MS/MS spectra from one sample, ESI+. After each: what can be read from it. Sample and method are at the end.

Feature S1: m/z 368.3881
# ++++, above 50% of base peak
368.3880 [C24H50NO+ (precursor)]
# +++, 20-50%
324.3256 [C21H42NO+ (loss of C3H8)]
# ++, 5-20%
130.1590 [C8H20N+]
# +, below 5%
312.3256 [C20H42NO+ (loss of C4H8)]
Assignment: Best ion formula, uncertain: C24H50NO+. Eluted at 0.7 min.
Chance of each structure for C24H49NO [M+H]+: 16% N,N-dibutylhexadecanamide, CCCCCCCCCCCCCCCC(=O)N(CCCC)CCCC; 3% CCCCCCCCCCCCCCCC(=O)N(CC(C)C)CC(C)C (in silico); 81% not listed

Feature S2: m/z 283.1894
# ++++, above 50% of base peak
57.0706 [C4H9+]	69.0705 [C5H9+]	81.0704 [C6H9+]	83.0860 [C6H11+]	95.0859 [C7H11+]	107.0856 [C8H11+]	111.0808 [C7H11O+]	119.0858 [C9H11+]	135.0429	247.1687 [C16H23O2+ (loss of 2 H2O)]
Assignment: Composition C16H27O4+; not identified further. Eluted at 1.7 min.

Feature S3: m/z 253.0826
# ++++, above 50% of base peak
106.0290 [C6H4NO+]	120.0557 [C6H6N3+]	253.0830 [C12H9N6O+ (precursor)]
# +++, 20-50%
135.0426	180.0680	197.0829 [C11H9N4+ (loss of CN2O)]
# ++, 5-20%
115.0543	142.0650	170.0598	179.0604
Assignment: Likely formula C12H8N6O ([M+H]+, ion C12H9N6O+). Eluted at 0.8 min.
Chance of each structure for C12H8N6O [M+H]+: 18% 1-(benzotriazol-1-yloxy)benzotriazole, c1ccc2c(c1)nnn2On1nnc2ccccc21; 5% 5-(2H-benzotriazol-5-yloxy)-2H-benzotriazole, c1cc2n[nH]nc2cc1Oc1ccc2n[nH]nc2c1; 77% not listed

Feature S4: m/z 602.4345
# ++++, above 50% of base peak
336.1734 [C17H26N3O2S+]
# +++, 20-50%
86.0968 [C5H12N+]	174.0912 [C11H12NO+]
# ++, 5-20%
84.0811 [C5H10N+]	170.0962 [C12H12N+]	171.1038	202.0860 [C12H12NO2+]	234.0578 [C12H12NO2S+]	319.1466	337.1766
Assignment: Likely formula C35H59N3O3S ([M+H]+, ion C35H60N3O3S+). Eluted at 0.7 min.
Chance of each structure for C35H59N3O3S [M+H]+: 21% CCCCCCCCCCCCCCCCCC(=O)NCCCCCNS(=O)(=O)c1cccc2c(N(C)C)cccc12 (in silico); 79% not listed

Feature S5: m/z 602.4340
# ++++, above 50% of base peak
336.1735 [C17H26N3O2S+]
# +++, 20-50%
86.0969 [C5H12N+]	174.0911 [C11H12NO+]
# ++, 5-20%
170.0959 [C12H12N+]	171.1041	202.0864 [C12H12NO2+]	234.0579 [C12H12NO2S+]	319.1473 [C17H23N2O2S+]	337.1762
# +, below 5%
84.0812 [C5H10N+]
Assignment: Likely formula C35H59N3O3S ([M+H]+, ion C35H60N3O3S+). Eluted at 0.1 min.
Chance of each structure for C35H59N3O3S [M+H]+: 21% CCCCCCCCCCCCCCCCCC(=O)NCCCCCNS(=O)(=O)c1cccc2c(N(C)C)cccc12 (in silico); 79% not listed

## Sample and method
Source given for the study: environmental samples
Sample: method: carboxylic derivatization
Study: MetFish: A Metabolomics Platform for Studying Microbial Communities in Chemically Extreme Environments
